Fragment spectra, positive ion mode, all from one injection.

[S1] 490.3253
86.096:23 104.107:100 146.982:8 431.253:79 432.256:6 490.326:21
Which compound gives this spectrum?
Composition C23H50NNaO6P+; not identified further. Likely class: Glycerophospholipids. Estimated probability 0.99. RT = 4.1 min.
Fragment ions: 86.096 C5H12N+ | 104.107 C5H14NO+ | 146.982 C2H5NaO4P+ | 431.253 C20H41NaO6P+ (loss of C3H9N) | 490.326 precursor

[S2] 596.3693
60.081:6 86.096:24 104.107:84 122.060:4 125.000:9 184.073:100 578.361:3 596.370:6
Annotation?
Lipid: LPC 24:6 (C32H54NO7P, [M+H]+). RT = 4.4 min.
Fragment ions: 60.081 C3H10N+ | 86.096 C5H12N+ | 104.107 C5H14NO+ | 125.000 C2H6O4P+ | 184.073 C5H15NO4P+ | 596.370 precursor

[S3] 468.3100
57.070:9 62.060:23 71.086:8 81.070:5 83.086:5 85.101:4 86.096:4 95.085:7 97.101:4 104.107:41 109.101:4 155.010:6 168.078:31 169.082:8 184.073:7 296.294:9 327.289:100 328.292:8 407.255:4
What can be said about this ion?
Composition C22H47NO7P+; not identified further. Estimated probability 1.00. RT = 4.4 min.
Fragment ions: 57.070 C4H9+ | 62.060 C2H8NO+ | 71.086 C5H11+ | 81.070 C6H9+ | 83.086 C6H11+ | 85.101 C6H13+ | 86.096 C5H12N+ | 95.085 C7H11+ | 97.101 C7H13+ | 104.107 C5H14NO+ | 109.101 C8H13+ | 155.010 C3H8O5P+ | 168.078 C5H15NO3P+ | 184.073 C5H15NO4P+ | 296.294 C19H38NO+ | 327.289 C20H39O3+

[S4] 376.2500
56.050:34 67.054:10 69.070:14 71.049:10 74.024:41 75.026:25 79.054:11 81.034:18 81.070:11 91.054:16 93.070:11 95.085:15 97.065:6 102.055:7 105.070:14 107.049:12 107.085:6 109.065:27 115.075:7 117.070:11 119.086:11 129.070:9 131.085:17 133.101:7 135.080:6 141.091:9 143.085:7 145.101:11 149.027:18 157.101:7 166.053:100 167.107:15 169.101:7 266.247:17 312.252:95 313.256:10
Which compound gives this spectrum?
Ion C19H38NO4S+, likely [M+H]+ of C19H37NO4S; structure open. Estimated probability 0.91. RT = 4.2 min.
Possible structures for C19H37NO4S [M+H]+ (probability): 4-methylsulfinyl-2-(tetradecanoylamino)butanoic acid, CCCCCCCCCCCCCC(=O)NC(CCS(C)=O)C(=O)O (in silico) (0.12) | other (0.88)
Fragment ions: 56.050 C3H6N+ | 67.054 C5H7+ | 69.070 C5H9+ | 71.049 C4H7O+ | 74.024 C2H4NO2+ | 75.026 C3H7S+ | 79.054 C6H7+ | 81.034 C5H5O+ | 81.070 C6H9+ | 91.054 C7H7+ | 93.070 C7H9+ | 95.085 C7H11+ | 97.065 C6H9O+ | 102.055 C4H8NO2+ | 105.070 C8H9+ | 107.049 C7H7O+ | 107.085 C8H11+ | 109.065 C7H9O+ | 115.075 C6H11O2+ | 117.070 C9H9+ | 119.086 C9H11+ | 129.070 C10H9+ | 131.085 C10H11+ | 133.101 C10H13+ | 135.080 C9H11O+ | 141.091 C8H13O2+ | 143.085 C11H11+ | 145.101 C11H13+ | 149.027 C5H9O3S+ | 157.101 C12H13+ | 166.053 C5H12NO3S+ | 167.107 C10H15O2+ | 169.101 C13H13+ | 266.247 C17H32NO+ | 312.252 C18H34NO3+ (loss of CH4OS)

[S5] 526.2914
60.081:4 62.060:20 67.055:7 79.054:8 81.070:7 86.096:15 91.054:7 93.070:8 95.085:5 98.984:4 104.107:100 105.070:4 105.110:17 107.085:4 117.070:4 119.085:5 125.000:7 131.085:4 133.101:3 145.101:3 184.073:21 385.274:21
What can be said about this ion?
Composition C27H45NO7P+; not identified further. Estimated probability 0.96. RT = 4.1 min.
Fragment ions: 62.060 C2H8NO+ | 67.055 C5H7+ | 79.054 C6H7+ | 81.070 C6H9+ | 86.096 C5H12N+ | 91.054 C7H7+ | 93.070 C7H9+ | 95.085 C7H11+ | 98.984 H4O4P+ | 104.107 C5H14NO+ | 107.085 C8H11+ | 119.085 C9H11+ | 125.000 C2H6O4P+ | 131.085 C10H11+ | 184.073 C5H15NO4P+ | 385.274 C25H37O3+

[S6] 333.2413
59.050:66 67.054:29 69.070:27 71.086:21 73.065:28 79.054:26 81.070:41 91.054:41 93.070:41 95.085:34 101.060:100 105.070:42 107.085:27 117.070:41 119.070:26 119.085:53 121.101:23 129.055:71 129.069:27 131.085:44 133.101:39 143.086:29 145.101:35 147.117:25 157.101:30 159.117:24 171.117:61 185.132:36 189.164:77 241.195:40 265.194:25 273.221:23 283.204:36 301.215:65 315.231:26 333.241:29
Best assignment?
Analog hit: PGB1 | CCCCCC(O)C=CC1=C(CCCCCCC(=O)O)C(=O)CC1 | [M+H-H2O]+ | delta +14.0157 | +CH2. That gives C21H33O3+. The link is tentative. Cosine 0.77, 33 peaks. RT = 4.1 min.
Fragment ions: 67.054 C5H7+ | 69.070 C5H9+ | 71.086 C5H11+ | 79.054 C6H7+ | 81.070 C6H9+ | 91.054 C7H7+ | 93.070 C7H9+ | 95.085 C7H11+ | 101.060 C5H9O2+ | 105.070 C8H9+ | 107.085 C8H11+ | 117.070 C9H9+ | 119.085 C9H11+ | 121.101 C9H13+ | 129.055 C6H9O3+ | 129.069 C10H9+ | 131.085 C10H11+ | 133.101 C10H13+ | 143.086 C11H11+ | 145.101 C11H13+ | 147.117 C11H15+ | 157.101 C12H13+ | 159.117 C12H15+ | 171.117 C13H15+ | 185.132 C14H17+ | 241.195 C18H25+ (loss of C3H8O3) | 265.194 C20H25+ (loss of CH8O3) | 273.221 C19H29O+ (loss of C2H4O2) | 283.204 C20H27O+ (loss of CH6O2) | 301.215 C20H29O2+ (loss of CH4O) | 315.231 C21H31O2+ (loss of H2O) | 333.241 precursor

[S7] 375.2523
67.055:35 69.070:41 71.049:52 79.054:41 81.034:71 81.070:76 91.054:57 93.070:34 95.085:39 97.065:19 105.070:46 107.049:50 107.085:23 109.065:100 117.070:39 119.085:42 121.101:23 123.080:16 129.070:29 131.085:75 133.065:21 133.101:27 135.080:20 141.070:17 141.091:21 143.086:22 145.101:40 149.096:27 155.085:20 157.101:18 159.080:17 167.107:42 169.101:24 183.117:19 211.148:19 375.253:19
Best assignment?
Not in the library, but it fragments like Canrenoic acid (CC12CCC(=O)C=C1C=CC1C2CCC2(C)C1CCC2(O)CCC(=O)O) offset by +16.0313 = +CH4. Ion C23H35O4+, neutral C23H34O4. Treat the relationship as a lead only. RT = 4.2 min.
Fragment ions: 67.055 C5H7+ | 71.049 C4H7O+ | 79.054 C6H7+ | 81.070 C6H9+ | 91.054 C7H7+ | 93.070 C7H9+ | 95.085 C7H11+ | 97.065 C6H9O+ | 105.070 C8H9+ | 107.049 C7H7O+ | 107.085 C8H11+ | 109.065 C7H9O+ | 117.070 C9H9+ | 119.085 C9H11+ | 121.101 C9H13+ | 123.080 C8H11O+ | 129.070 C10H9+ | 131.085 C10H11+ | 133.065 C9H9O+ | 133.101 C10H13+ | 135.080 C9H11O+ | 141.070 C11H9+ | 143.086 C11H11+ | 145.101 C11H13+ | 149.096 C10H13O+ | 155.085 C12H11+ | 157.101 C12H13+ | 159.080 C11H11O+ | 169.101 C13H13+ | 183.117 C14H15+ | 211.148 C16H19+ | 375.253 precursor

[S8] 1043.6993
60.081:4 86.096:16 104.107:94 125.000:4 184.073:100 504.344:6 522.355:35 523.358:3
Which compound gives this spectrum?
Composition C52H105N2O14P2+; not identified further. Estimated probability 0.99. RT = 4.4 min.
Fragment ions: 60.081 C3H10N+ | 86.096 C5H12N+ | 104.107 C5H14NO+ | 125.000 C2H6O4P+ | 184.073 C5H15NO4P+

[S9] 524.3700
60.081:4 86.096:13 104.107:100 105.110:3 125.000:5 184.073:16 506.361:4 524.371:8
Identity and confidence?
Lipid LPC 18:0 (C26H54NO7P, [M+H]+), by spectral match. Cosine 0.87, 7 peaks. RT = 4.2 min.
Fragment ions: 86.096 C5H12N+ | 104.107 C5H14NO+ | 125.000 C2H6O4P+ | 184.073 C5H15NO4P+ | 506.361 C26H53NO6P+ (loss of H2O) | 524.371 precursor

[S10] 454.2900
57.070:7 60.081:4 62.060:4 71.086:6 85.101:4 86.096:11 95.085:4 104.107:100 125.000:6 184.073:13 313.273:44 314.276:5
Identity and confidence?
Composition C21H45NO7P+; not identified further. Likely class: Glycerophospholipids. Estimated probability 1.00. RT = 4.2 min.
Fragment ions: 57.070 C4H9+ | 62.060 C2H8NO+ | 71.086 C5H11+ | 86.096 C5H12N+ | 104.107 C5H14NO+ | 125.000 C2H6O4P+ | 184.073 C5H15NO4P+ | 313.273 C19H37O3+

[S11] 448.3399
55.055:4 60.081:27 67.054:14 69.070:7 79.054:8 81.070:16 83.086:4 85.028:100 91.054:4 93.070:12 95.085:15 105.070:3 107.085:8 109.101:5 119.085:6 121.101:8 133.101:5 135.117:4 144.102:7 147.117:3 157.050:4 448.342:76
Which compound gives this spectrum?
Lipid CAR 20:4 (C27H45NO4, [M+H]+), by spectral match. RT = 4.4 min.
Fragment ions: 55.055 C4H7+ | 60.081 C3H10N+ | 67.054 C5H7+ | 69.070 C5H9+ | 79.054 C6H7+ | 81.070 C6H9+ | 83.086 C6H11+ | 85.028 C4H5O2+ | 91.054 C7H7+ | 93.070 C7H9+ | 95.085 C7H11+ | 105.070 C8H9+ | 107.085 C8H11+ | 109.101 C8H13+ | 119.085 C9H11+ | 121.101 C9H13+ | 133.101 C10H13+ | 135.117 C10H15+ | 144.102 C7H14NO2+ | 147.117 C11H15+ | 157.050 C7H9O4+ | 448.342 precursor

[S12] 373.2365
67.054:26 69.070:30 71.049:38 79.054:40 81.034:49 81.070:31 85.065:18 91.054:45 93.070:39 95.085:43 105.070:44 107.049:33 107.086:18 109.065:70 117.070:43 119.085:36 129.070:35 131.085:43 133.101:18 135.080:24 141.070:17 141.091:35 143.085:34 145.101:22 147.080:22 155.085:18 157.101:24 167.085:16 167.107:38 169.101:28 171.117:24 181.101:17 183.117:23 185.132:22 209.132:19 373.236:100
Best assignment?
Composition C23H33O4+; not identified further. Estimated probability 1.00. RT = 4.0 min.
Fragment ions: 67.054 C5H7+ | 69.070 C5H9+ | 71.049 C4H7O+ | 79.054 C6H7+ | 81.034 C5H5O+ | 81.070 C6H9+ | 85.065 C5H9O+ | 91.054 C7H7+ | 93.070 C7H9+ | 95.085 C7H11+ | 105.070 C8H9+ | 107.049 C7H7O+ | 107.086 C8H11+ | 109.065 C7H9O+ | 117.070 C9H9+ | 119.085 C9H11+ | 129.070 C10H9+ | 131.085 C10H11+ | 133.101 C10H13+ | 135.080 C9H11O+ | 141.070 C11H9+ | 141.091 C8H13O2+ | 143.085 C11H11+ | 145.101 C11H13+ | 147.080 C10H11O+ | 155.085 C12H11+ | 157.101 C12H13+ | 167.085 C13H11+ | 167.107 C10H15O2+ | 169.101 C13H13+ | 171.117 C13H15+ | 181.101 C14H13+ | 183.117 C14H15+ | 185.132 C14H17+ | 209.132 C16H17+ | 373.236 precursor

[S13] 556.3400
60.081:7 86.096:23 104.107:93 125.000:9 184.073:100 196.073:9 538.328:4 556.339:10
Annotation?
LPC 21:5, C29H50NO7P, [M+H]+; lysophosphatidylcholine by its class-specific fragments. RT = 4.1 min.
Fragment ions: 60.081 C3H10N+ | 86.096 C5H12N+ | 104.107 C5H14NO+ | 125.000 C2H6O4P+ | 184.073 C5H15NO4P+ | 196.073 C6H15NO4P+ | 556.339 precursor

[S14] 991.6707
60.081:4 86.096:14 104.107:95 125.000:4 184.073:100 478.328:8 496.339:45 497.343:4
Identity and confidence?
Composition C48H101N2O14P2+; not identified further. Estimated probability 0.98. RT = 4.3 min.
Fragment ions: 86.096 C5H12N+ | 104.107 C5H14NO+ | 125.000 C2H6O4P+ | 184.073 C5H15NO4P+ | 478.328 C24H49NO6P+

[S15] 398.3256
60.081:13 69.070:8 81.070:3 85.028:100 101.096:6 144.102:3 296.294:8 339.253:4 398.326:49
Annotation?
Fragments are those of a acylcarnitine. Mass fits CAR 16:1, C23H43NO4, as [M+H]+. RT = 4.3 min.
Fragment ions: 60.081 C3H10N+ | 69.070 C5H9+ | 85.028 C4H5O2+ | 101.096 C6H13O+ | 296.294 C19H38NO+ | 398.326 precursor

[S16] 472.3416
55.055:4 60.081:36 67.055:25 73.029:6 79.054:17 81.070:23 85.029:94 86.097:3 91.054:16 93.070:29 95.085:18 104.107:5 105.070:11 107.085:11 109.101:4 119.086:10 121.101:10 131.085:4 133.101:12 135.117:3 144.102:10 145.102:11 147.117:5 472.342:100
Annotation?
Composition C29H46NO4+; not identified further. Estimated probability 1.00. RT = 4.4 min.
Fragment ions: 55.055 C4H7+ | 60.081 C3H10N+ | 67.055 C5H7+ | 73.029 C3H5O2+ | 79.054 C6H7+ | 81.070 C6H9+ | 85.029 C4H5O2+ | 91.054 C7H7+ | 93.070 C7H9+ | 95.085 C7H11+ | 104.107 C5H14NO+ | 105.070 C8H9+ | 107.085 C8H11+ | 109.101 C8H13+ | 119.086 C9H11+ | 121.101 C9H13+ | 131.085 C10H11+ | 133.101 C10H13+ | 144.102 C7H14NO2+ | 145.102 C11H13+ | 147.117 C11H15+ | 472.342 precursor

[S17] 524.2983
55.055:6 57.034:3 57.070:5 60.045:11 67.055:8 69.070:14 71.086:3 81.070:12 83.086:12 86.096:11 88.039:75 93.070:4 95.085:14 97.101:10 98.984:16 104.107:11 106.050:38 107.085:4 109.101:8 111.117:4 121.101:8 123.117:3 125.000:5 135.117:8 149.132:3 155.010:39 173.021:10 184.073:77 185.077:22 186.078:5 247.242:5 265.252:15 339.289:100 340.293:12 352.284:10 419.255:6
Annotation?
Lipid LPS 18:1 (C24H46NO9P, [M+H]+); chains and positions are not fixed. Estimated probability 0.91. RT = 4.4 min.
Fragment ions: 55.055 C4H7+ | 57.070 C4H9+ | 60.045 C2H6NO+ | 67.055 C5H7+ | 69.070 C5H9+ | 81.070 C6H9+ | 83.086 C6H11+ | 86.096 C5H12N+ | 88.039 C3H6NO2+ | 95.085 C7H11+ | 97.101 C7H13+ | 98.984 H4O4P+ | 104.107 C5H14NO+ | 106.050 C3H8NO3+ | 109.101 C8H13+ | 111.117 C8H15+ | 121.101 C9H13+ | 125.000 C2H6O4P+ | 135.117 C10H15+ | 155.010 C3H8O5P+ | 173.021 C3H10O6P+ | 184.073 C5H15NO4P+ | 247.242 C18H31+ | 265.252 C18H33O+ | 339.289 C21H39O3+ | 352.284 C21H38NO3+ | 419.255 C21H40O6P+

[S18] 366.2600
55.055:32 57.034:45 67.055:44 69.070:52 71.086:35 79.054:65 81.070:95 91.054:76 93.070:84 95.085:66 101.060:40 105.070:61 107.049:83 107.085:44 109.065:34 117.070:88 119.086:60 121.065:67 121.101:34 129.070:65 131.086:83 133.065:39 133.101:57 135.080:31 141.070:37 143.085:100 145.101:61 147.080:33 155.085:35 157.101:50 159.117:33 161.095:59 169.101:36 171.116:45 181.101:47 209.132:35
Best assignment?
Composition C19H37NNaO4+; not identified further. Another ion of the same compound would help confirm this. Estimated probability 0.95. RT = 4.3 min.
Fragment ions: 55.055 C4H7+ | 57.034 C3H5O+ | 67.055 C5H7+ | 69.070 C5H9+ | 71.086 C5H11+ | 79.054 C6H7+ | 81.070 C6H9+ | 91.054 C7H7+ | 93.070 C7H9+ | 95.085 C7H11+ | 101.060 C5H9O2+ | 105.070 C8H9+ | 107.049 C7H7O+ | 107.085 C8H11+ | 109.065 C7H9O+ | 117.070 C9H9+ | 119.086 C9H11+ | 121.065 C8H9O+ | 121.101 C9H13+ | 129.070 C10H9+ | 131.086 C10H11+ | 133.065 C9H9O+ | 133.101 C10H13+ | 135.080 C9H11O+ | 141.070 C11H9+ | 143.085 C11H11+ | 145.101 C11H13+ | 147.080 C10H11O+ | 155.085 C12H11+ | 157.101 C12H13+ | 159.117 C12H15+ | 161.095 C11H13O+ | 169.101 C13H13+ | 171.116 C13H15+

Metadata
Source given for the study: environmental samples
Mass spectrometer: Q Exactive
Preparation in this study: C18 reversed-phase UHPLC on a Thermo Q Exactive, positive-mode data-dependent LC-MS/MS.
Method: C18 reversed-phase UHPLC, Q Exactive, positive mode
Title: EMP 500 Metabolomics
Repository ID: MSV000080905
